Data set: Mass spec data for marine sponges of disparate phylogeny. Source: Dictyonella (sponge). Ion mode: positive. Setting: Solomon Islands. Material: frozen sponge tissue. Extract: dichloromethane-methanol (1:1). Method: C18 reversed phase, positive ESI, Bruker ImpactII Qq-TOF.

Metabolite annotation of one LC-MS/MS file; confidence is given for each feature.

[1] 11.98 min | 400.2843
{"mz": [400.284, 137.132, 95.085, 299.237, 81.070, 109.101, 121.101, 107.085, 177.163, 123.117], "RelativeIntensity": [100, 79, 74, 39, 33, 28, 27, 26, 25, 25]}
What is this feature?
Ion formula probably C25H38NO3+.
Fragment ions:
400.284: precursor
299.237: C21H31O+
177.163: C13H21+
109.101: C8H13+
107.085: C8H11+
95.085: C7H11+
81.070: C6H9+

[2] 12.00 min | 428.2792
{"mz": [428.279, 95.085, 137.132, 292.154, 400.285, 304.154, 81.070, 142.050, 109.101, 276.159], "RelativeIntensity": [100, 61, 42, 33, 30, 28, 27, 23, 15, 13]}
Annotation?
Composition C26H38NO4+; not identified further.
Fragment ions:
428.279: precursor
400.285: C25H38NO3+ (CO lost)
304.154: C17H22NO4+
292.154: C16H22NO4+
276.159: C16H22NO3+
142.050: C6H8NO3+
109.101: C8H13+
95.085: C7H11+
81.070: C6H9+

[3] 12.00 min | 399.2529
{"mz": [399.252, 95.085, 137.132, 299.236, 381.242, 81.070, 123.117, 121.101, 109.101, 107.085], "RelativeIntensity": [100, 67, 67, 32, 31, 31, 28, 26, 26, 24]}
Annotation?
Composition C25H35O4+; not identified further. Likely class: Prenol lipids.
Fragment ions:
399.252: precursor
381.242: C25H33O3+ (H2O lost)
299.236: C21H31O+
109.101: C8H13+
107.085: C8H11+
95.085: C7H11+
81.070: C6H9+

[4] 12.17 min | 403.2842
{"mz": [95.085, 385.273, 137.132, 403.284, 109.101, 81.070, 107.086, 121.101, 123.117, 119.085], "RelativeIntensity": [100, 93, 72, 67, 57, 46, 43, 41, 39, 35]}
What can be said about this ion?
Composition C25H39O4+; not identified further. Likely class: Prenol lipids.
Fragment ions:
403.284: precursor
385.273: C25H37O3+ (H2O lost)
119.085: C9H11+
109.101: C8H13+
107.086: C8H11+
95.085: C7H11+
81.070: C6H9+

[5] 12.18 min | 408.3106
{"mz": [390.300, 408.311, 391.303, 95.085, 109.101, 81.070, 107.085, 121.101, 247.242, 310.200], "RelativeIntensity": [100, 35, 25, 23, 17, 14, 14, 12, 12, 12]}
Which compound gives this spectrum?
Ion C24H42NO4+, likely [M+H]+ of C24H41NO4; structure open.
Fragment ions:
408.311: precursor
390.300: C24H40NO3+ (H2O lost)
310.200: C17H28NO4+ (C7H14 lost)
247.242: C18H31+
109.101: C8H13+
107.085: C8H11+
95.085: C7H11+
81.070: C6H9+

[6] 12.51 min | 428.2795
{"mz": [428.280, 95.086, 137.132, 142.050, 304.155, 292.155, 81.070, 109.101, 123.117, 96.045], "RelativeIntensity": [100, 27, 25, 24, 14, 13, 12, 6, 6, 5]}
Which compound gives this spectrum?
Composition C26H38NO4+; not identified further. Likely class: Prenol lipids.
Fragment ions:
428.280: precursor
304.155: C17H22NO4+
292.155: C16H22NO4+
142.050: C6H8NO3+
109.101: C8H13+
96.045: C5H6NO+
95.086: C7H11+
81.070: C6H9+

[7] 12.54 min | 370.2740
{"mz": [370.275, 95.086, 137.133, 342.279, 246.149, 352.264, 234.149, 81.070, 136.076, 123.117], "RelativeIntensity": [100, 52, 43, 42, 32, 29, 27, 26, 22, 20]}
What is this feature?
Composition C24H36NO2+; not identified further.
Fragment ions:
370.275: precursor
352.264: C24H34NO+ (H2O lost)
342.279: C23H36NO+ (CO lost)
246.149: C15H20NO2+
234.149: C14H20NO2+
136.076: C8H10NO+
95.086: C7H11+
81.070: C6H9+

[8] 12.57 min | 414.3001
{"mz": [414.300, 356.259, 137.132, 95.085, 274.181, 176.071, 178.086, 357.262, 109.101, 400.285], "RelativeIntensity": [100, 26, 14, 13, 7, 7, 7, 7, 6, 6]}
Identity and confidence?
Composition C26H40NO3+; not identified further.
Fragment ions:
414.300: precursor
400.285: C25H38NO3+ (CH2 lost)
356.259: C23H34NO2+ (C3H6O lost)
274.181: C17H24NO2+
178.086: C10H12NO2+
176.071: C10H10NO2+
109.101: C8H13+
95.085: C7H11+

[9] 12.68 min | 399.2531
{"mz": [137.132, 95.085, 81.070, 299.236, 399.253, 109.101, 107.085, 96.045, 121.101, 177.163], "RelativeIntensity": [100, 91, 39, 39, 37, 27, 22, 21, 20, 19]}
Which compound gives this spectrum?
Composition C25H35O4+; not identified further. Likely class: Prenol lipids.
Fragment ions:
399.253: precursor
299.236: C21H31O+
177.163: C13H21+
109.101: C8H13+
107.085: C8H11+
95.085: C7H11+
81.070: C6H9+
Candidates, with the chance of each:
manoalide, CC(=CCCC1=CCC(C2=CC(=O)OC2O)OC1O)CCC1=C(C)CCCC1(C)C as [M+H-H2O]+, p=0.08
CC(=CCCC(C=O)=CCC(O)C1=CC(=O)OC1O)CCC1=C(C)CCCC1(C)C as [M+H-H2O]+, p=0.04
CC(=CCCC1=CCC2OC1OC1OC(=O)C=C21)CCC1=C(C)CCCC1(C)C as [M+H]+, p=0.04
CC(C)=CCCC(C)=CCCC(C)=CCCC1=CCC2OC1OC1OC(=O)C=C21 as [M+H]+, p=0.03
not listed, p=0.81

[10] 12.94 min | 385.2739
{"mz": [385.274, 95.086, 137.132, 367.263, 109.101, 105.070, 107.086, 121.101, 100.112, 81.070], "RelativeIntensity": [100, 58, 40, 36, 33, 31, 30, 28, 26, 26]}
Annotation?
Composition C25H37O3+; not identified further.
Fragment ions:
385.274: precursor
367.263: C25H35O2+ (H2O lost)
109.101: C8H13+
107.086: C8H11+
105.070: C8H9+
95.086: C7H11+
81.070: C6H9+

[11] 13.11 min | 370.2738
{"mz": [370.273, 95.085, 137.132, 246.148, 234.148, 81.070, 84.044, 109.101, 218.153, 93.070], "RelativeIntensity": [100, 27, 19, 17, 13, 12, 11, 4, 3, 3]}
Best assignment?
Composition C24H36NO2+; not identified further.
Fragment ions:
370.273: precursor
246.148: C15H20NO2+
234.148: C14H20NO2+
218.153: C14H20NO+
109.101: C8H13+
95.085: C7H11+
93.070: C7H9+
84.044: C4H6NO+
81.070: C6H9+

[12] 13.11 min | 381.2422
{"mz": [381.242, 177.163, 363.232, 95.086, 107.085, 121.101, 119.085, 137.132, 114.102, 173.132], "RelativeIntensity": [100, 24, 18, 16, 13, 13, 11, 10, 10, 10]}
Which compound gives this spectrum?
Ion formula probably C25H33O3+. Likely class: Prenol lipids.
Fragment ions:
381.242: precursor
363.232: C25H31O2+ (H2O lost)
177.163: C13H21+
173.132: C13H17+
119.085: C9H11+
107.085: C8H11+
95.086: C7H11+

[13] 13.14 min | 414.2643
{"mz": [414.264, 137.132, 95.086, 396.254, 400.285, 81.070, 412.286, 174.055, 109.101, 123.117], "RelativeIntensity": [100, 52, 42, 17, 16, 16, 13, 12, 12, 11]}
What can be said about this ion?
Composition C25H36NO4+; not identified further.
Fragment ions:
414.264: precursor
396.254: C25H34NO3+ (H2O lost)
174.055: C10H8NO2+
109.101: C8H13+
95.086: C7H11+
81.070: C6H9+

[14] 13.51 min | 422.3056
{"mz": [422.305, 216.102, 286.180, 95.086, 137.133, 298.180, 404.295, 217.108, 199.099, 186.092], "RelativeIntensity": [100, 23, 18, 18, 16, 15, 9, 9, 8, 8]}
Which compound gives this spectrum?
Ion formula probably C28H40NO2+.
Fragment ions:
422.305: precursor
404.295: C28H38NO+ (H2O lost)
298.180: C19H24NO2+
286.180: C18H24NO2+
216.102: C13H14NO2+
186.092: C12H12NO+
95.086: C7H11+

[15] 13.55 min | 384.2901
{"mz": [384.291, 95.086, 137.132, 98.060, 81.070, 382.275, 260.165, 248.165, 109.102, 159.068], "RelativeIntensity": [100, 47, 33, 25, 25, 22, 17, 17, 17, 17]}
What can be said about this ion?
Ion C25H38NO2+, likely [M+H]+ of C25H37NO2; structure open.
Fragment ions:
384.291: precursor
260.165: C16H22NO2+
248.165: C15H22NO2+
109.102: C8H13+
98.060: C5H8NO+
95.086: C7H11+
81.070: C6H9+

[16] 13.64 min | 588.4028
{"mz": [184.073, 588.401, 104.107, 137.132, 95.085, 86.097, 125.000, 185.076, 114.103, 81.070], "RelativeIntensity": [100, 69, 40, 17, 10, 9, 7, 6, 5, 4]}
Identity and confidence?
Lipid: LPC 23:3 (C31H58NO7P, [M+H]+). The chain is known only by its carbons and double bonds.
Fragment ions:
588.401: precursor
184.073: C5H15NO4P+
125.000: C2H6O4P+
104.107: C5H14NO+
95.085: C7H11+
86.097: C5H12N+
81.070: C6H9+

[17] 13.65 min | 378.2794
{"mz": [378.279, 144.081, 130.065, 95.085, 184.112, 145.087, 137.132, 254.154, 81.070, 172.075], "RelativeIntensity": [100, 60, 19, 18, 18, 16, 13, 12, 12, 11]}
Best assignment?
Ion C26H36NO+, likely [M+H]+ of C26H35NO; structure open.
Fragment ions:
378.279: precursor
254.154: C17H20NO+
184.112: C13H14N+
172.075: C11H10NO+
144.081: C10H10N+
130.065: C9H8N+
95.085: C7H11+
81.070: C6H9+

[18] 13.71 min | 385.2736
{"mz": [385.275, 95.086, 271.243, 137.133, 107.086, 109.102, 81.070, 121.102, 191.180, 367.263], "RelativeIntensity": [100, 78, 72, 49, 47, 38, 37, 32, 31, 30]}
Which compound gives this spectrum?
Composition C25H37O3+; not identified further.
Fragment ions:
385.275: precursor
367.263: C25H35O2+ (H2O lost)
271.243: C20H31+
191.180: C14H23+
109.102: C8H13+
107.086: C8H11+
95.086: C7H11+
81.070: C6H9+

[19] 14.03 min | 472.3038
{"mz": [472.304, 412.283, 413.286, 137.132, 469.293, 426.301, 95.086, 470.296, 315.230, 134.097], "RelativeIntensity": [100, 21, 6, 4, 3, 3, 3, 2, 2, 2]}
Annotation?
Ion C26H43NNaO5+, likely [M+Na]+ of C26H43NO5; structure open.
Fragment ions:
426.301: C25H41NNaO3+ (CH2O2 lost)
412.283: C24H39NNaO3+ (C2H4O2 lost)
134.097: C9H12N+
95.086: C7H11+

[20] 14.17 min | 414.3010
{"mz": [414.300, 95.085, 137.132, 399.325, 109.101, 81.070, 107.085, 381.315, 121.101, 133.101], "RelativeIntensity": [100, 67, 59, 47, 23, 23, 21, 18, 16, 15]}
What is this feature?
Composition C26H40NO3+; not identified further.
Fragment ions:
414.300: precursor
133.101: C10H13+
109.101: C8H13+
107.085: C8H11+
95.085: C7H11+
81.070: C6H9+

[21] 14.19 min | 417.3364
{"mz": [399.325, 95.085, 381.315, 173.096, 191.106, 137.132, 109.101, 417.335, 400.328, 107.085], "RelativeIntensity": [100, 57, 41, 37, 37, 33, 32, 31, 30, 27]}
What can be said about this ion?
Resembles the [M+H-H2O]+ spectrum of Deoxycholic acid (CC(CCC(=O)O)C1CCC2C3CCC4CC(O)CCC4(C)C3CC(O)C12C, m/z 375.2894); the precursor differs by +C3H6. Ion formula C27H45O3+. The formula is firmer than the structure.
Fragment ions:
417.335: precursor
399.325: C27H43O2+ (H2O lost)
381.315: C27H41O+ (2 H2O lost)
109.101: C8H13+
107.085: C8H11+
95.085: C7H11+

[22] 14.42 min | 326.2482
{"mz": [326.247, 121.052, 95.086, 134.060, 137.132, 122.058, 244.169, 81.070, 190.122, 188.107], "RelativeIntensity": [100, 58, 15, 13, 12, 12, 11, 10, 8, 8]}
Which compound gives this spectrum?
Ion C22H32NO+, likely [M+H]+ of C22H31NO; structure open.
Fragment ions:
326.247: precursor
244.169: C16H22NO+ (C6H10 lost)
190.122: C12H16NO+
188.107: C12H14NO+
134.060: C8H8NO+
95.086: C7H11+
81.070: C6H9+
Candidates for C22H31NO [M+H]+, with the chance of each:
4-(3,7,11-trimethyldodeca-2,6,10-trienylamino)benzaldehyde, CC(C)=CCCC(C)=CCCC(C)=CCNc1ccc(C=O)cc1, p=0.18
CC(C)=CCCC(C)=CCCC(C)=CCNc1cccc(C=O)c1, p=0.04
not listed, p=0.78

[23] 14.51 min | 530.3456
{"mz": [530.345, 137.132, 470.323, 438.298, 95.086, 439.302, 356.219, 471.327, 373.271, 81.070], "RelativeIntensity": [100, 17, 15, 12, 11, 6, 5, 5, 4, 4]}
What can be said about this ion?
Ion C29H49NNaO6+, likely [M+Na]+ of C29H49NO6; structure open.
Fragment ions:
530.345: precursor
470.323: C27H45NNaO4+ (C2H4O2 lost)
356.219: C20H31NNaO3+
95.086: C7H11+
81.070: C6H9+

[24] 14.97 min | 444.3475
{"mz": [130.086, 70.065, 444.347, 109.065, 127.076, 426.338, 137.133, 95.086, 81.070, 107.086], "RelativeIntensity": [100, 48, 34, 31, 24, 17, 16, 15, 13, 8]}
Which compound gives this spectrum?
Composition C28H46NO3+; not identified further.
Fragment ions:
444.347: precursor
426.338: C28H44NO2+ (H2O lost)
130.086: C6H12NO2+
127.076: C7H11O2+
109.065: C7H9O+
107.086: C8H11+
95.086: C7H11+
81.070: C6H9+
70.065: C4H8N+

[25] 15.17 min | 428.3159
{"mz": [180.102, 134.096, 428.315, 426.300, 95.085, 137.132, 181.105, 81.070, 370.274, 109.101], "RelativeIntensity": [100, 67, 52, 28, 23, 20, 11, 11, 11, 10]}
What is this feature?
Composition C27H42NO3+; not identified further.
Fragment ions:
428.315: precursor
370.274: C24H36NO2+ (C3H6O lost)
180.102: C10H14NO2+
134.096: C9H12N+
109.101: C8H13+
95.085: C7H11+
81.070: C6H9+

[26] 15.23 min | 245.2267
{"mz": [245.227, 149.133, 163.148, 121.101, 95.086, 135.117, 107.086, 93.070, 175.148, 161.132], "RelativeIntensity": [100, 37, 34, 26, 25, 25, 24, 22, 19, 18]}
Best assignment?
Composition C18H29+; not identified further.
Fragment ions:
245.227: precursor
175.148: C13H19+ (C5H10 lost)
163.148: C12H19+ (C6H10 lost)
161.132: C12H17+ (C6H12 lost)
149.133: C11H17+ (C7H12 lost)
135.117: C10H15+
107.086: C8H11+
95.086: C7H11+
93.070: C7H9+

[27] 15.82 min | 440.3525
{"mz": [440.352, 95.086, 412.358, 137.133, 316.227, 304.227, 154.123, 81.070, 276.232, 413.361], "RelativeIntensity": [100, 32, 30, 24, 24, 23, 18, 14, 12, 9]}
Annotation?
Composition C29H46NO2+; not identified further.
Fragment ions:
440.352: precursor
412.358: C28H46NO+ (CO lost)
316.227: C20H30NO2+
304.227: C19H30NO2+
276.232: C18H30NO+
154.123: C9H16NO+
95.086: C7H11+
81.070: C6H9+

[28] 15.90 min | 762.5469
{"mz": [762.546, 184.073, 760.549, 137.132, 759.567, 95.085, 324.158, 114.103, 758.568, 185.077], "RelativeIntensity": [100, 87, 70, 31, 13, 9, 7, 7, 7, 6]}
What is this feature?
ether phosphatidylcholine; PC O-36:7; C44H76NO7P; [M+H]+. Sum composition; the individual chains are not resolved.
Fragment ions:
762.546: precursor
184.073: C5H15NO4P+
95.085: C7H11+

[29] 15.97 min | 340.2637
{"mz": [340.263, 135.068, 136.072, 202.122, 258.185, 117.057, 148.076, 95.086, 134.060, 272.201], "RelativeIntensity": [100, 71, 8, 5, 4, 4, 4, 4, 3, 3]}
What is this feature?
Ion C23H34NO+, likely [M+H]+ of C23H33NO; structure open. Likely class: Prenol lipids.
Fragment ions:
340.263: precursor
258.185: C17H24NO+ (C6H10 lost)
202.122: C13H16NO+
148.076: C9H10NO+
134.060: C8H8NO+
95.086: C7H11+

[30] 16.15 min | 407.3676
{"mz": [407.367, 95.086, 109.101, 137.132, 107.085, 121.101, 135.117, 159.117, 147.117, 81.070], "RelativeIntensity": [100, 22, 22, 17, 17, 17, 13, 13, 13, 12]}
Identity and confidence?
Composition C30H47+; not identified further.
Fragment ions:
407.367: precursor
159.117: C12H15+
147.117: C11H15+
135.117: C10H15+
109.101: C8H13+
107.085: C8H11+
95.086: C7H11+
81.070: C6H9+

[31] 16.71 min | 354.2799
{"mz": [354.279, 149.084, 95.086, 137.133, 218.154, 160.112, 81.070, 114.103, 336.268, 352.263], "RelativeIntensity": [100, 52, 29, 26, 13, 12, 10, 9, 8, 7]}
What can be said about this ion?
Ion formula probably C24H36NO+.
Fragment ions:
354.279: precursor
336.268: C24H34N+ (H2O lost)
218.154: C14H20NO+
160.112: C11H14N+
95.086: C7H11+
81.070: C6H9+

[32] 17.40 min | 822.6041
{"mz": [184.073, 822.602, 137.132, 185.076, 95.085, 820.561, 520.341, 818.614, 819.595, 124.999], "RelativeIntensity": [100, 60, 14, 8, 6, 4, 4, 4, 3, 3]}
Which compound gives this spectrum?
Composition C47H85NO8P+; not identified further. Likely class: Glycerophospholipids.
Fragment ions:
822.602: precursor
520.341: C26H51NO7P+
184.073: C5H15NO4P+
95.085: C7H11+

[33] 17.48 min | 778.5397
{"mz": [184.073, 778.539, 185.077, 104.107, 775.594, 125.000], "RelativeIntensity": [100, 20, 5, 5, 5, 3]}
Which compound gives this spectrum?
Fragments are those of a phosphatidylcholine. Mass fits PC 36:6, C44H76NO8P, as [M+H]+. Sum composition; the individual chains are not resolved.
Fragment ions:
778.539: precursor
184.073: C5H15NO4P+
104.107: C5H14NO+

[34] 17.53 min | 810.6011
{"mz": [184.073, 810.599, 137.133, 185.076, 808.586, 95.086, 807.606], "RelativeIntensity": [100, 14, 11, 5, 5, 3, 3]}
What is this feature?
phosphatidylcholine; PC 38:4; C46H84NO8P; [M+H]+. Only the total of carbons and double bonds is known.
Fragment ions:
810.599: precursor
184.073: C5H15NO4P+

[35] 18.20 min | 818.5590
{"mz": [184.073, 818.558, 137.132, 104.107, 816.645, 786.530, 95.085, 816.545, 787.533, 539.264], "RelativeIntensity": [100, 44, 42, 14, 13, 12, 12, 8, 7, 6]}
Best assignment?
Composition C45H82NNaO8P+; not identified further. Likely class: Glycerophospholipids. This ion alone may not settle the call.
Fragment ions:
818.558: precursor
104.107: C5H14NO+
95.085: C7H11+
